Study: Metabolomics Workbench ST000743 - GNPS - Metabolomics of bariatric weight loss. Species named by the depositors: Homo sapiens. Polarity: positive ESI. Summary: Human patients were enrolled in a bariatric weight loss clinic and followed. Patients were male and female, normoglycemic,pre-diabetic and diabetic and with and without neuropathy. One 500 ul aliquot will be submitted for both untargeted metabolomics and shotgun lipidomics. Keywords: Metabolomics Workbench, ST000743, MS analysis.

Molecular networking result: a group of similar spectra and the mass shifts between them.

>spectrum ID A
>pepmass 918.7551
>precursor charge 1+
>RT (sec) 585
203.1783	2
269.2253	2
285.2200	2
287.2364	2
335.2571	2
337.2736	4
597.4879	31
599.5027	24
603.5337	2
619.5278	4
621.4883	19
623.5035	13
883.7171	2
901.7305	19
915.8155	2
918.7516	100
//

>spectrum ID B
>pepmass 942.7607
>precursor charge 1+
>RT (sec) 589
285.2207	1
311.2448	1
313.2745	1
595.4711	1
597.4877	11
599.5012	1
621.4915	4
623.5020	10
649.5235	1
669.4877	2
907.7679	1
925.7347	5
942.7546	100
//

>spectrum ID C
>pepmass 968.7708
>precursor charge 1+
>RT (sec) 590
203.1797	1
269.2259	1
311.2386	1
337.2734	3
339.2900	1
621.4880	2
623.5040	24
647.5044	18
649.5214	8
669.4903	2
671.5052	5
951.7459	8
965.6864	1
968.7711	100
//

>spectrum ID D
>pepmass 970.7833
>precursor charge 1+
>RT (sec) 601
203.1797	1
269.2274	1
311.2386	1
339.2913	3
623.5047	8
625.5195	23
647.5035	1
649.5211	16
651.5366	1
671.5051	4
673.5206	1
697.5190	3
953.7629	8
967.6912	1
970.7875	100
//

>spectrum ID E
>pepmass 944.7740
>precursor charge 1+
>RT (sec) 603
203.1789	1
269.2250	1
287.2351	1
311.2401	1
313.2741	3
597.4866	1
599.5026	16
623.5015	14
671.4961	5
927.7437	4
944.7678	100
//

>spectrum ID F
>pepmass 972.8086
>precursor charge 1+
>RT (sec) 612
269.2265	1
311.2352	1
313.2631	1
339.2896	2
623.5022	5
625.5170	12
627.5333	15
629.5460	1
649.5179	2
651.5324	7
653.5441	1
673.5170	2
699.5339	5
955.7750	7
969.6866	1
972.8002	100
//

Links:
F vs B: delta m/z 30.0479, +C2H6
F vs E: delta m/z 28.0346, +C2H4
C vs E: delta m/z 23.9968, +C2
D vs E: delta m/z 26.0093, +C2H2
C vs A: delta m/z 50.0157, +C4H2

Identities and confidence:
F: Main product ions: 955.7750 C63H103O6+, 627.5333 C41H71O4+, 625.5170 C41H69O4+. Ion formula probably C63H106NO6+.
B: Assigned ions: 669.4877 C45H65O4+, 623.5020 C41H67O4+, 597.4877 C39H65O4+. Ion formula C61H100NO6+; adduct and structure open. Class: Glycerolipids.
E: C61H102NO6+; most likely C61H98O6 as [M+NH4]+. No structure assigned. Class: Glycerolipids.
C: Assigned ions: 951.7459 C63H99O6+, 671.5052 C45H67O4+, 647.5044 C43H67O4+, 623.5040 C41H67O4+. Ion formula C63H102NO6+; adduct and structure open. Class: Glycerolipids.
D: triacylglycerol; TG 60:11; C63H100O6; [M+NH4]+.
A: Lipid: TG 56:9 (C59H96O6, [M+NH4]+).
